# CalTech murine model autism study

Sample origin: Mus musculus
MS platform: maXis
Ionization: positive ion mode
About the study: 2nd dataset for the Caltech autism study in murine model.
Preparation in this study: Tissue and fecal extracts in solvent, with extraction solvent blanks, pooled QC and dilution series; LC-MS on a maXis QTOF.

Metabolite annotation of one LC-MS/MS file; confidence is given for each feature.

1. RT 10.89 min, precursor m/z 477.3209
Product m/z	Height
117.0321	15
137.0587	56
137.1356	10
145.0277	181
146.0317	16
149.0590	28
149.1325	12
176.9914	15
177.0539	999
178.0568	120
The ion is C28H45O6+. Confidence 0.99.
Peaks: m/z 177.0539 C10H9O3+; m/z 145.0277 C9H5O2+; m/z 137.0587 C8H9O2+

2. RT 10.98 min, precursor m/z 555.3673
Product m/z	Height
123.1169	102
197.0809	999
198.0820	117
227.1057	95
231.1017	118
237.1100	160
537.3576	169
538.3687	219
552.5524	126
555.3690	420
The ion is C34H51O6+. Confidence 0.91.
Peaks: m/z 555.3690 C34H51O6+ (precursor); m/z 231.1017 C14H15O3+; m/z 227.1057 C15H15O2+; m/z 197.0809 C10H13O4+; m/z 123.1169 C9H15+

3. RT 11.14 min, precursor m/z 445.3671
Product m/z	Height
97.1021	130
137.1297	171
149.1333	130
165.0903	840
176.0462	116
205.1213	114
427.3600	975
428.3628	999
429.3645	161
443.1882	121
The ion is C29H49O3+. Confidence 0.95.
Peaks: m/z 428.3628 C29H48O2+•; m/z 205.1213 C13H17O2+; m/z 165.0903 C10H13O2+

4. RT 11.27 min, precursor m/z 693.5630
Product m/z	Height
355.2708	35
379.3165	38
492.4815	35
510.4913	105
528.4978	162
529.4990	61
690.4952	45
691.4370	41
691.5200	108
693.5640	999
No annotation.

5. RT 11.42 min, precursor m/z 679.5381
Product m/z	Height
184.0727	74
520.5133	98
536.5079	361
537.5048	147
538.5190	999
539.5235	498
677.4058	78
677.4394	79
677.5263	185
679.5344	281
The ion is C36H76N2O7P+. Confidence 0.97.
Peaks: m/z 679.5344 C36H76N2O7P+ (precursor); m/z 538.5190 C34H68NO3+; m/z 184.0727 C5H15NO4P+

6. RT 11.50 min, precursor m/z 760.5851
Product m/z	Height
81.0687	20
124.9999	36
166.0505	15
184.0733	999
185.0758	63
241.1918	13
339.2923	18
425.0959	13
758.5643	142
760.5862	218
[M+H]+ of PC 34:1, C42H82NO8P (rule-based lipid annotation).
Peaks: m/z 760.5862 C42H83NO8P+ (precursor); m/z 184.0733 C5H15NO4P+

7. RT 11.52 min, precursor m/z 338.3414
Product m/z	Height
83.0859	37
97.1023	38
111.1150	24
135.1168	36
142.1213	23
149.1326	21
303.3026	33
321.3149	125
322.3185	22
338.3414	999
Likely formula C22H43NO ([M+H]+, ion C22H44NO+). Confidence 0.96.
Peaks: m/z 338.3414 C22H44NO+ (precursor); m/z 321.3149 C22H41O+ (NH3 lost); m/z 303.3026 C22H39+ (H2O + NH3 lost); m/z 149.1326 C11H17+; m/z 142.1213 C8H16NO+; m/z 135.1168 C10H15+; m/z 83.0859 C6H11+

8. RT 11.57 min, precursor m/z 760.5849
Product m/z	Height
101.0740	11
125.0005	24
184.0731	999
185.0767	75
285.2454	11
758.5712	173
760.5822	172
Lipid: PC 34:1 (C42H82NO8P, [M+H]+).
Peaks: m/z 760.5822 C42H83NO8P+ (precursor); m/z 184.0731 C5H15NO4P+

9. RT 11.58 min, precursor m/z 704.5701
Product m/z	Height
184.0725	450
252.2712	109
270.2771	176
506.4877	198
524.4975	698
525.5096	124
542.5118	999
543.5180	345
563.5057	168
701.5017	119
No confident match or formula.

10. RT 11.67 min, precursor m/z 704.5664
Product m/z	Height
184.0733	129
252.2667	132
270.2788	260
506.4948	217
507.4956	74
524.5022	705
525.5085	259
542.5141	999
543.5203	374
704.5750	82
Likely formula C39H77NO9 ([M+H]+, ion C39H78NO9+). Class: Sphingolipids. Confidence 0.93.
Peaks: m/z 542.5141 C33H68NO4+; m/z 524.5022 C33H66NO3+; m/z 270.2788 C17H36NO+; m/z 252.2667 C17H34N+; m/z 184.0733 C9H12O4+•

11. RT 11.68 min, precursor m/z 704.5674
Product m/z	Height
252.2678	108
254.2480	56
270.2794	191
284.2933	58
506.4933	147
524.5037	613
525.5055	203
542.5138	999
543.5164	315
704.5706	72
Likely formula C39H77NO9 ([M+H]+, ion C39H78NO9+). Class: Sphingolipids. Confidence 0.93.
Peaks: m/z 704.5706 C39H78NO9+ (precursor); m/z 542.5138 C33H68NO4+; m/z 524.5037 C33H66NO3+; m/z 284.2933 C18H38NO+; m/z 252.2678 C17H34N+

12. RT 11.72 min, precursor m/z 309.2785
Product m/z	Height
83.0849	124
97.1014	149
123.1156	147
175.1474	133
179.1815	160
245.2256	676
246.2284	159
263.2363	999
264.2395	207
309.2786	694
Likely formula C20H36O2 ([M+H]+, ion C20H37O2+). Confidence 0.97.
Peaks: m/z 309.2786 C20H37O2+ (precursor); m/z 263.2363 C18H31O+ (C2H6O lost); m/z 245.2256 C18H29+ (C2H8O2 lost); m/z 123.1156 C9H15+; m/z 97.1014 C7H13+; m/z 83.0849 C6H11+

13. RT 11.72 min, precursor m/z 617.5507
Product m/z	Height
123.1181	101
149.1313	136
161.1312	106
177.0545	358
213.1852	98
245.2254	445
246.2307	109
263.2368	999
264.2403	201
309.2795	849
The ion is C40H73O4+. Confidence 0.99.
Peaks: m/z 263.2368 C18H31O+; m/z 245.2254 C18H29+; m/z 177.0545 C10H9O3+; m/z 161.1312 C12H17+; m/z 149.1313 C11H17+

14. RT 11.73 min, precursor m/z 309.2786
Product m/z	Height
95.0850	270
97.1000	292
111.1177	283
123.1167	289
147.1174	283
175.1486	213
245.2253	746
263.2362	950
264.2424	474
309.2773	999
Likely formula C20H36O2 ([M+H]+, ion C20H37O2+). Confidence 0.95.
Peaks: m/z 309.2773 C20H37O2+ (precursor); m/z 263.2362 C18H31O+ (C2H6O lost); m/z 245.2253 C18H29+ (C2H8O2 lost); m/z 123.1167 C9H15+; m/z 97.1000 C7H13+; m/z 95.0850 C7H11+

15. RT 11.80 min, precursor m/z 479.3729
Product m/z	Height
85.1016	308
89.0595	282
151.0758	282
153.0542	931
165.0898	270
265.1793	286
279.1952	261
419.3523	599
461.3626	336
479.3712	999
Likely formula C29H50O5 ([M+H]+, ion C29H51O5+). Confidence 0.93.
Peaks: m/z 479.3712 C29H51O5+ (precursor); m/z 461.3626 C29H49O4+ (H2O lost); m/z 279.1952 C17H27O3+; m/z 265.1793 C16H25O3+; m/z 165.0898 C10H13O2+; m/z 153.0542 C8H9O3+; m/z 85.1016 C6H13+

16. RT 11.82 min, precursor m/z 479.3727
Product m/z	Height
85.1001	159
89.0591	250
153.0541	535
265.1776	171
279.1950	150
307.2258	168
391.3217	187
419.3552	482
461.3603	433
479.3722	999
Likely formula C29H50O5 ([M+H]+, ion C29H51O5+). Confidence 0.90.
Peaks: m/z 479.3722 C29H51O5+ (precursor); m/z 461.3603 C29H49O4+ (H2O lost); m/z 307.2258 C19H31O3+; m/z 279.1950 C17H27O3+; m/z 153.0541 C8H9O3+; m/z 85.1001 C6H13+

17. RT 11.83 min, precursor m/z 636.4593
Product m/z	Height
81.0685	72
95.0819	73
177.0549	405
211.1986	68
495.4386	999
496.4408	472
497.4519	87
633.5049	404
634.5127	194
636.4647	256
Lipid: PE 28:0 (C33H66NO8P, [M+H]+).
Peaks: m/z 636.4647 C33H67NO8P+ (precursor); m/z 495.4386 C31H59O4+; m/z 177.0549 C10H9O3+

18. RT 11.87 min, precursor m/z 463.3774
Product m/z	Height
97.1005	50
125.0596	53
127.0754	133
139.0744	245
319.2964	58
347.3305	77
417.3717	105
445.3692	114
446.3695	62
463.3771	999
The ion is C29H51O4+. Confidence 0.95.
Peaks: m/z 463.3771 C29H51O4+ (precursor); m/z 417.3717 C28H49O2+ (CH2O2 lost); m/z 347.3305 C24H43O+; m/z 139.0744 C8H11O2+; m/z 127.0754 C7H11O2+; m/z 125.0596 C7H9O2+; m/z 97.1005 C7H13+

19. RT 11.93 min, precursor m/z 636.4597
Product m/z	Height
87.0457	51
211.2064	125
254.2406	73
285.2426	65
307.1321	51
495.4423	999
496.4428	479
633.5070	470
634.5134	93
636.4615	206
Fragments are those of a phosphatidylethanolamine. Mass fits PE 28:0, C33H66NO8P, as [M+H]+.

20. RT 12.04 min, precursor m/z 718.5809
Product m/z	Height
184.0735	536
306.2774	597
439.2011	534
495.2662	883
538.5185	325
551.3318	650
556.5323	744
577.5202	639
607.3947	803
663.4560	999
No confident match or formula.

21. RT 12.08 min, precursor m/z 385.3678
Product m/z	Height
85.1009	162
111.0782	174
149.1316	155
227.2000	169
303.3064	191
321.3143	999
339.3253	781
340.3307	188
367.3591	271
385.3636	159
Likely formula C24H48O3 ([M+H]+, ion C24H49O3+). Confidence 0.90.
Peaks: m/z 385.3636 C24H49O3+ (precursor); m/z 339.3253 C22H43O2+ (C2H6O lost); m/z 321.3143 C22H41O+ (C2H8O2 lost); m/z 227.2000 C14H27O2+; m/z 149.1316 C11H17+; m/z 85.1009 C6H13+

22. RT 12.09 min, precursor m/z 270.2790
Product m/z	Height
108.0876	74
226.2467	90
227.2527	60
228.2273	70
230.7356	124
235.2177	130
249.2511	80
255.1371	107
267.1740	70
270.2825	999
Unknown.

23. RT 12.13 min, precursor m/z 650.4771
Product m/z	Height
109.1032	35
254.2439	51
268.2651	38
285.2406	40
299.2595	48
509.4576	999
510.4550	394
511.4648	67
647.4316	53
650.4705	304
phosphatidylethanolamine; PE 29:0; C34H68NO8P; [M+H]+. Only the total of carbons and double bonds is known.
Peaks: m/z 650.4705 C34H69NO8P+ (precursor); m/z 285.2406 C17H33O3+

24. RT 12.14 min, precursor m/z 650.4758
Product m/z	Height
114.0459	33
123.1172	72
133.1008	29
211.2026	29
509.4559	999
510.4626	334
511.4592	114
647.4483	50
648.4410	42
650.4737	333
[M+H]+ of PE 29:0, C34H68NO8P (rule-based lipid annotation).
Peaks: m/z 650.4737 C34H69NO8P+ (precursor); m/z 509.4559 C32H61O4+; m/z 123.1172 C9H15+

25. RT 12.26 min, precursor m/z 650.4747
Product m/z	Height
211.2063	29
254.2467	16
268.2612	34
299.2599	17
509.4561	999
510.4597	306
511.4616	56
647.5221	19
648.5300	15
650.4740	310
[M+H]+ of PE 29:0, C34H68NO8P (rule-based lipid annotation).
Peaks: m/z 650.4740 C34H69NO8P+ (precursor); m/z 509.4561 C32H61O4+

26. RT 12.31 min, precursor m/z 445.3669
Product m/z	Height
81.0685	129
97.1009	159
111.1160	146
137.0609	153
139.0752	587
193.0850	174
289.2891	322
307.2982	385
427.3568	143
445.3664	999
The ion is C29H49O3+. Confidence 0.91.
Peaks: m/z 445.3664 C29H49O3+ (precursor); m/z 427.3568 C29H47O2+ (H2O lost); m/z 307.2982 C21H39O+; m/z 193.0850 C11H13O3+; m/z 139.0752 C8H11O2+; m/z 111.1160 C8H15+; m/z 97.1009 C7H13+

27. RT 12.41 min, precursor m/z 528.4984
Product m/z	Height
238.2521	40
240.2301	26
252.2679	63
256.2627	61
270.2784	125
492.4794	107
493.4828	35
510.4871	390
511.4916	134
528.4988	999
Likely formula C32H65NO4 ([M+H]+, ion C32H66NO4+). Confidence 0.99.
Peaks: m/z 528.4988 C32H66NO4+ (precursor); m/z 510.4871 C32H64NO3+ (H2O lost); m/z 270.2784 C17H36NO+; m/z 256.2627 C16H34NO+; m/z 252.2679 C17H34N+; m/z 238.2521 C16H32N+

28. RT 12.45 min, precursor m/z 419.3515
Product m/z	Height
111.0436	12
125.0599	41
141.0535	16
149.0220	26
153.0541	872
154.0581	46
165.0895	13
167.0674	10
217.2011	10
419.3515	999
Likely formula C27H46O3 ([M+H]+, ion C27H47O3+). Confidence 0.91.
Peaks: m/z 419.3515 C27H47O3+ (precursor); m/z 153.0541 C8H9O3+; m/z 125.0599 C7H9O2+
Possible structures for C27H46O3 [M+H]+ (probability): 8% CCCCCCCCCCCCCCCCCCCCC1=CC(=O)C=C(OC)C1=O (in silico); 4% COc1c(O)cc(O)cc1CCC(C)CCCC(C)CCCC(C)CCC=C(C)C; 88% not listed

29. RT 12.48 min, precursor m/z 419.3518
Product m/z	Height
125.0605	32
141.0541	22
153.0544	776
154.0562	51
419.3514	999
Likely formula C27H46O3 ([M+H]+, ion C27H47O3+). Confidence 0.91.
Peaks: m/z 419.3514 C27H47O3+ (precursor); m/z 153.0544 C8H9O3+
Possible structures for C27H46O3 [M+H]+ (probability): 8% CCCCCCCCCCCCCCCCCCCCC1=CC(=O)C=C(OC)C1=O (in silico); 4% COc1c(O)cc(O)cc1CCC(C)CCCC(C)CCCC(C)CCC=C(C)C; 88% not listed

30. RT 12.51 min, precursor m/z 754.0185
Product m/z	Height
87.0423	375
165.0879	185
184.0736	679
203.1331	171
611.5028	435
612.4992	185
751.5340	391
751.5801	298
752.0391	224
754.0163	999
Not annotated.

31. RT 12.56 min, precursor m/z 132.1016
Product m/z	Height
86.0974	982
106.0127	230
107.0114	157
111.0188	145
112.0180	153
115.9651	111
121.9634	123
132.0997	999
Not annotated.

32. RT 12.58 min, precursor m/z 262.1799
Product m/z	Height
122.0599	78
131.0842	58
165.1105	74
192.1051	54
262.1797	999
The ion is C16H24NO2+. Confidence 0.97.
Peaks: m/z 262.1797 C16H24NO2+ (precursor); m/z 131.0842 C10H11+; m/z 122.0599 C7H8NO+
Possible structures for C16H23NO2 [M+H]+ (probability): 14% C=C(C)COc1c(CCC)cc(C)cc1NC(C)=O; 86% not listed

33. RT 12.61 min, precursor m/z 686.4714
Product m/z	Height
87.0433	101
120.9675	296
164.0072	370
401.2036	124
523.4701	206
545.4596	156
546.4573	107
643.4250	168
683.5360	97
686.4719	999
The ion is C35H70NNaO8P+. Confidence 0.95.
Peaks: m/z 686.4719 C35H70NNaO8P+ (precursor); m/z 523.4701 C33H63O4+; m/z 401.2036 C18H35NaO6P+; m/z 164.0072 C2H8NNaO4P+; m/z 120.9675 C2H2O4P+; m/z 87.0433 C4H7O2+

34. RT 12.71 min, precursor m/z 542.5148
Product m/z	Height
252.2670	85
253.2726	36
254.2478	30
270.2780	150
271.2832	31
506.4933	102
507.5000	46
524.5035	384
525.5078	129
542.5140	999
Likely formula C33H67NO4 ([M+H]+, ion C33H68NO4+). Confidence 0.97.
Peaks: m/z 542.5140 C33H68NO4+ (precursor); m/z 524.5035 C33H66NO3+ (H2O lost); m/z 270.2780 C17H36NO+; m/z 254.2478 C16H32NO+; m/z 252.2670 C17H34N+

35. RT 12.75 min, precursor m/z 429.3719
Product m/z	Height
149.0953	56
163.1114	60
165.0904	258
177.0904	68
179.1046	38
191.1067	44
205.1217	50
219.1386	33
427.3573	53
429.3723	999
The ion is C29H49O2+. Confidence 0.98.
Peaks: m/z 429.3723 C29H49O2+ (precursor); m/z 205.1217 C13H17O2+; m/z 191.1067 C12H15O2+; m/z 177.0904 C11H13O2+; m/z 165.0904 C10H13O2+; m/z 163.1114 C11H15O+; m/z 149.0953 C10H13O+
Possible structures for C29H48O2 [M+H]+ (probability): 26% Cc1c(C)c2c(c(C)c1O)CCC(C)(C=CCC(C)CCCC(C)CCCC(C)C)O2; 74% not listed

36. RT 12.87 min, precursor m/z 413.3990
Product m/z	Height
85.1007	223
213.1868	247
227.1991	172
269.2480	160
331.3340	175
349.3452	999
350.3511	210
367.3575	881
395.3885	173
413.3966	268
Likely formula C26H52O3 ([M+H]+, ion C26H53O3+). Confidence 0.93.
Peaks: m/z 413.3966 C26H53O3+ (precursor); m/z 349.3452 C24H45O+ (C2H8O2 lost); m/z 331.3340 C24H43+ (C2H10O3 lost); m/z 227.1991 C14H27O2+; m/z 85.1007 C6H13+

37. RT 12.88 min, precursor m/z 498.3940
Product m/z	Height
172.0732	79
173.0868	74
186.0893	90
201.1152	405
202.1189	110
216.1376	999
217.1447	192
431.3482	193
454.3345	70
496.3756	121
Unknown.

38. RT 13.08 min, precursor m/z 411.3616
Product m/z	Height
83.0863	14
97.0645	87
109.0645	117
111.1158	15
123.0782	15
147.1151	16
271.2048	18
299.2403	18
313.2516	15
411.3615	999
The ion is C29H47O+. Confidence 0.91.
Peaks: m/z 411.3615 C29H47O+ (precursor); m/z 313.2516 C22H33O+ (C7H14 lost); m/z 271.2048 C19H27O+; m/z 111.1158 C8H15+; m/z 109.0645 C7H9O+; m/z 97.0645 C6H9O+
Possible structures for C29H46O [M+H]+ (probability): 14% Stigmasta-4,22-dien-3-one, CCC(C=CC(C)C1CCC2C3CCC4=CC(=O)CCC4(C)C3CCC12C)C(C)C; 9% C=C(CCC(C)C1CCC2C3CCC4=CC(=O)CCC4(C)C3CCC12C)C(C)(C)C; 8% C=C(C)C(C)(C)CCC(C)C1CCC2C3CCC4=CC(=O)CCC4(C)C3CCC12C; 4% CCC(=CCC(C)C)C(C)C1CCC2C3CCC4=CC(=O)CCC4(C)C3CCC12C; 65% not listed
